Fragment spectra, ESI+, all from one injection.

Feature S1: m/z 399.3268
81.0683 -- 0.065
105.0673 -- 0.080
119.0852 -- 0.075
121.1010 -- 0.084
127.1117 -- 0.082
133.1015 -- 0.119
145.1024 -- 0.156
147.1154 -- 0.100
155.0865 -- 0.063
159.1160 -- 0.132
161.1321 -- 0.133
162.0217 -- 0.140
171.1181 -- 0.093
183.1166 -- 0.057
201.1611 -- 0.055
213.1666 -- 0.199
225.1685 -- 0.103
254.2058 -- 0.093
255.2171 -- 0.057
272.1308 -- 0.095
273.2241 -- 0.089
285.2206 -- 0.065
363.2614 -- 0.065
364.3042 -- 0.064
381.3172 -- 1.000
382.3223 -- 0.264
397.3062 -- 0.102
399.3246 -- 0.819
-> The ion is C27H43O2+. Class: Steroids and steroid derivatives. Elutes at 5.0 min.
Peaks: m/z 399.3246 C27H43O2+ precursor; m/z 381.3172 C27H41O+ (loss of H2O); m/z 285.2206 C20H29O+ (loss of C7H14O); m/z 183.1166 C14H15+; m/z 161.1321 C12H17+; m/z 159.1160 C12H15+; m/z 155.0865 C12H11+; m/z 133.1015 C10H13+; m/z 127.1117 C8H15O+; m/z 121.1010 C9H13+; m/z 119.0852 C9H11+
Candidates, with the chance of each: Secalciferol, C=C1CCC(O)CC1=CC=C1CCCC2(C)C1CCC2C(C)CCC(O)C(C)(C)O as [M+H-H2O]+ 0.10; C=C1C(=CC=C2C=CCC3(C)C2CCC3C(C)CCCC(C)(C)O)CCCC1O as [M+H]+ 0.06; CC(C)C(=O)CCC(C)C1CCC2C3C(O)C=C4CC(O)CCC4(C)C3CCC12C as [M+H-H2O]+ 0.05; CC(C)C(=O)C=CC(C)C1CCC2C3CC=C4CC(O)CCC4(C)C3CCC12C as [M+H]+ 0.04; other 0.75

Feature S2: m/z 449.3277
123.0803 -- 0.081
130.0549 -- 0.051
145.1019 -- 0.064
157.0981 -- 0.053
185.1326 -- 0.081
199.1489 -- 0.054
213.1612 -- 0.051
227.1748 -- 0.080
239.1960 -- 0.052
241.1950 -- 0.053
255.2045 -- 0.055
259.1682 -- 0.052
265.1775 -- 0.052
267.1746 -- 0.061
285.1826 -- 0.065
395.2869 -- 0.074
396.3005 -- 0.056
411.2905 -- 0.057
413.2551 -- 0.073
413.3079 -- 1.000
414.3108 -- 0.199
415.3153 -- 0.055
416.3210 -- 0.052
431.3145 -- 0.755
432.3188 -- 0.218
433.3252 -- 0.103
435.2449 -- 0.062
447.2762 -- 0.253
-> The ion is C27H45O5+. Elutes at 5.0 min.
Peaks: m/z 431.3145 C27H43O4+ (loss of H2O); m/z 413.3079 C27H41O3+ (loss of 2 H2O); m/z 259.1682 C17H23O2+ (loss of C10H22O3); m/z 241.1950 C18H25+; m/z 199.1489 C15H19+; m/z 185.1326 C14H17+; m/z 145.1019 C11H13+; m/z 123.0803 C8H11O+
Candidates, with the chance of each: CC(CCCC(CO)C(=O)O)C1CCC2C3C(O)CC4CC(O)CCC4(C)C3CC(O)C12C as [M+H-H2O]+ 0.14; 22-Deoxyecdysone, CC(CCCC(C)(C)O)C1CCC2(O)C3=CC(=O)C4CC(O)C(O)CC4(C)C3CCC12C as [M+H]+ 0.05; other 0.81

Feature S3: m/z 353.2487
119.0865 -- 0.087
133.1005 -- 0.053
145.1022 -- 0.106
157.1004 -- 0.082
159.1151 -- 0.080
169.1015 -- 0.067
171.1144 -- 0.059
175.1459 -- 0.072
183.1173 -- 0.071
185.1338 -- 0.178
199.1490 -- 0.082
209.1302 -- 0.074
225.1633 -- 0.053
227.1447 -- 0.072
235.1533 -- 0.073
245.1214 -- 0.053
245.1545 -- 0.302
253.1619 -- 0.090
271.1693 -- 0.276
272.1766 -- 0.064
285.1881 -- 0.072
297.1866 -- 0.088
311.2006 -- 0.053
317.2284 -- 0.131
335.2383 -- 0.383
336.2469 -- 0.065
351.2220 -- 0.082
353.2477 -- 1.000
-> The ion is C24H33O2+. Elutes at 5.2 min.
Peaks: m/z 353.2477 C24H33O2+ precursor; m/z 336.2469 C24H32O+•; m/z 335.2383 C24H31O+ (loss of H2O); m/z 317.2284 C24H29+ (loss of 2 H2O); m/z 311.2006 C21H27O2+ (loss of C3H6); m/z 297.1866 C20H25O2+ (loss of C4H8); m/z 272.1766 C18H24O2+•; m/z 271.1693 C18H23O2+ (loss of C6H10); m/z 245.1545 C16H21O2+ (loss of C8H12); m/z 225.1633 C17H21+ (loss of C7H12O2); m/z 199.1490 C15H19+ (loss of C9H14O2); m/z 183.1173 C14H15+ (loss of C10H18O2); m/z 169.1015 C13H13+ (loss of C11H20O2); m/z 157.1004 C12H13+ (loss of C12H20O2); m/z 145.1022 C11H13+; m/z 133.1005 C10H13+; m/z 119.0865 C9H11+

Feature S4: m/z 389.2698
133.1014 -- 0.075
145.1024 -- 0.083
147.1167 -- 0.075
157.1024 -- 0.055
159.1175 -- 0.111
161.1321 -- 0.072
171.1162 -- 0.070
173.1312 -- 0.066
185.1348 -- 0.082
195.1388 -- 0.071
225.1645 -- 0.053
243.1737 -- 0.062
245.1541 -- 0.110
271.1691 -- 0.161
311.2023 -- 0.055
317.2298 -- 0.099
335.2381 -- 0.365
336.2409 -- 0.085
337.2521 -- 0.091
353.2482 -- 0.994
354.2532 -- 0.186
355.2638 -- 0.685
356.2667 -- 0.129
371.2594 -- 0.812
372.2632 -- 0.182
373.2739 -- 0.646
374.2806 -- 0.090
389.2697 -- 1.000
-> The ion is C24H37O4+. Class: Steroids and steroid derivatives. Elutes at 5.3 min.
Peaks: m/z 389.2697 C24H37O4+ precursor; m/z 371.2594 C24H35O3+ (loss of H2O); m/z 353.2482 C24H33O2+ (loss of 2 H2O); m/z 335.2381 C24H31O+ (loss of 3 H2O); m/z 311.2023 C21H27O2+ (loss of C3H10O2); m/z 271.1691 C18H23O2+ (loss of C6H14O2); m/z 245.1541 C16H21O2+ (loss of C8H16O2); m/z 243.1737 C17H23O+ (loss of C7H14O3); m/z 225.1645 C17H21+ (loss of C7H16O4); m/z 195.1388 C12H19O2+ (loss of C12H18O2); m/z 171.1162 C13H15+; m/z 161.1321 C12H17+; m/z 159.1175 C12H15+; m/z 147.1167 C11H15+; m/z 133.1014 C10H13+

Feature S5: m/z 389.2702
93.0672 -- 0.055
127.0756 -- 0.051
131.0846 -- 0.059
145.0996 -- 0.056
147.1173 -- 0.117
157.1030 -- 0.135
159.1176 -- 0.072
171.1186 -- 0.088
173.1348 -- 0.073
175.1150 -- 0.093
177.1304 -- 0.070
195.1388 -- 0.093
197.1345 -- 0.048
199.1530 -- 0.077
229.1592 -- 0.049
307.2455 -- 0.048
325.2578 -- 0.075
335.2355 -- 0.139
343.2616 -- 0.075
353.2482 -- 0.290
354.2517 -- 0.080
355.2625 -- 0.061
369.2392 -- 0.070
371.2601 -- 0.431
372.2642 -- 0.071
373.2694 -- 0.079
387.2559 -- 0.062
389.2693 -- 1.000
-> The ion is C24H37O4+. Elutes at 5.6 min.
Peaks: m/z 389.2693 C24H37O4+ precursor; m/z 371.2601 C24H35O3+ (loss of H2O); m/z 353.2482 C24H33O2+ (loss of 2 H2O); m/z 343.2616 C23H35O2+ (loss of CH2O2); m/z 335.2355 C24H31O+ (loss of 3 H2O); m/z 229.1592 C16H21O+ (loss of C8H16O3); m/z 195.1388 C12H19O2+ (loss of C12H18O2); m/z 159.1176 C12H15+; m/z 147.1173 C11H15+; m/z 131.0846 C10H11+; m/z 127.0756 C7H11O2+
Candidates for C24H36O4 [M+H]+, with the chance of each: 3,6-Diketocholanic acid, CC(CCC(=O)O)C1CCC2C3CC(=O)C4CC(=O)CCC4(C)C3CCC12C 0.06; 3beta-Hydroxy-7-oxochol-5-en-24-oic Acid, CC(CCC(=O)O)C1CCC2C3C(=O)C=C4CC(O)CCC4(C)C3CCC12C 0.05; other 0.89

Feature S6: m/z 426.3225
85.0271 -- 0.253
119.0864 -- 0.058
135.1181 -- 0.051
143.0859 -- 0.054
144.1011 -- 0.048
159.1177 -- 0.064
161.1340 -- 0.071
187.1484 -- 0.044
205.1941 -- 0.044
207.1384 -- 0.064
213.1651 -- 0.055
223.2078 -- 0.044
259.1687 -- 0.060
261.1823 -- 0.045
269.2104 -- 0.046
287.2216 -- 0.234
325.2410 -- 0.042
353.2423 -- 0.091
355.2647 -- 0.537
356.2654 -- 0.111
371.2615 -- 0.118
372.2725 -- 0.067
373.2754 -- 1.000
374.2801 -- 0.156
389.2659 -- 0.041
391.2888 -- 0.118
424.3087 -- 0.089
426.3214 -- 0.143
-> Likely formula C24H40O5 ([M+NH4]+, ion C24H44NO5+). Elutes at 5.7 min.
Peaks: m/z 426.3214 C24H44NO5+ precursor; m/z 373.2754 C24H37O3+ (loss of 2 H2O + NH3); m/z 372.2725 C20H38NO5+ (loss of C4H6); m/z 355.2647 C24H35O2+ (loss of H9NO3); m/z 287.2216 C16H31O4+ (loss of C8H13NO); m/z 269.2104 C16H29O3+ (loss of C8H15NO2); m/z 213.1651 C16H21+; m/z 207.1384 C13H19O2+; m/z 205.1941 C15H25+; m/z 187.1484 C14H19+; m/z 159.1177 C12H15+; m/z 143.0859 C11H11+; m/z 119.0864 C9H11+
Candidates for C24H40O5 [M+NH4]+, with the chance of each: cholic acid, CC(CCC(=O)O)C1CCC2C3C(O)CC4CC(O)CCC4(C)C3CC(O)C12C 0.10; 3alpha,11beta,12beta-Trihydroxy-5beta-cholan-24-oic Acid, CC(CCC(=O)O)C1CCC2C3CCC4CC(O)CCC4(C)C3C(O)C(O)C12C 0.09; 1,3,12-Trihydroxycholan-24-oic acid, CC(CCC(=O)O)C1CCC2C3CCC4CC(O)CC(O)C4(C)C3CC(O)C12C 0.08; Muricholic acid, CC(CCC(=O)O)C1CCC2C3C(O)C(O)C4CC(O)CCC4(C)C3CCC12C 0.08; 3a,4b,12a-Trihydroxy-5b-cholanoic acid, CC(CCC(=O)O)C1CCC2C3CCC4C(O)C(O)CCC4(C)C3CC(O)C12C 0.07; other 0.58

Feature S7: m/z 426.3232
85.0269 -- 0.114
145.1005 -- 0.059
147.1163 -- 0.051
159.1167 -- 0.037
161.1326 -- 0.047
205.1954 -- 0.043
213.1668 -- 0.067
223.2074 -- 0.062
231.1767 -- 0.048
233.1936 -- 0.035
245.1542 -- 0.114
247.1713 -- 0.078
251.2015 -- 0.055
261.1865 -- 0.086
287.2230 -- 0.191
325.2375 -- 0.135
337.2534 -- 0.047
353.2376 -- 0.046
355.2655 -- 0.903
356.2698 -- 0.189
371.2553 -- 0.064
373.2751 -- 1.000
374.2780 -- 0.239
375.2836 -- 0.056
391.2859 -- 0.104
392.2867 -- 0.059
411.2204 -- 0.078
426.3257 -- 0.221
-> [M+NH4]+ of C24H40O5. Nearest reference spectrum cholic acid, CC(CCC(=O)O)C1CCC2C3C(O)CC4CC(O)CCC4(C)C3CC(O)C12C; the fit is partial, so an isomer is as likely. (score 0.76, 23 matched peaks). Elutes at 5.7 min.
Peaks: m/z 426.3257 C24H44NO5+ precursor; m/z 391.2859 C24H39O4+ (loss of H2O + NH3); m/z 373.2751 C24H37O3+ (loss of 2 H2O + NH3); m/z 355.2655 C24H35O2+ (loss of H9NO3); m/z 337.2534 C24H33O+ (loss of H11NO4); m/z 161.1326 C12H17+; m/z 159.1167 C12H15+; m/z 147.1163 C11H15+; m/z 145.1005 C11H13+

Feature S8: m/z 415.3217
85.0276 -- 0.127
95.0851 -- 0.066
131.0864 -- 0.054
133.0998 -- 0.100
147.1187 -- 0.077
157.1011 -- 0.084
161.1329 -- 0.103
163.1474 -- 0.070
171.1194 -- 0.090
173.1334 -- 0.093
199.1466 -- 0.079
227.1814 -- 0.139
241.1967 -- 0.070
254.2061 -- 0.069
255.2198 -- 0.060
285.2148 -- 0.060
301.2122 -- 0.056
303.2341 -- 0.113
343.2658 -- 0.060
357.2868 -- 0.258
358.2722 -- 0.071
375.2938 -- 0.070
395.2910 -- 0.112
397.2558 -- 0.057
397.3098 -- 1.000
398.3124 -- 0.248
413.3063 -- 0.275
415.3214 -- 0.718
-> The ion is C27H43O3+. Elutes at 5.8 min.
Peaks: m/z 415.3214 C27H43O3+ precursor; m/z 397.3098 C27H41O2+ (loss of H2O); m/z 241.1967 C18H25+ (loss of C9H18O3); m/z 173.1334 C13H17+; m/z 163.1474 C12H19+; m/z 161.1329 C12H17+; m/z 157.1011 C12H13+; m/z 131.0864 C10H11+; m/z 95.0851 C7H11+; m/z 85.0276 C4H5O2+

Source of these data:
Sample origin: Mus musculus
Instrument: maXis
Preparation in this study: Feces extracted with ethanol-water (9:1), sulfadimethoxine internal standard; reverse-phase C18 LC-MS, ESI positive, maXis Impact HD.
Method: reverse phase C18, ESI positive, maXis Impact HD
Time: 6 months
Strain: C57Bl/6
Material: feces
Treatment: high-fat diet
Genotype: Iga knockout
Health: obese no IgA
Antibiotics: none
Extract: ethanol-water (9:1)
Study: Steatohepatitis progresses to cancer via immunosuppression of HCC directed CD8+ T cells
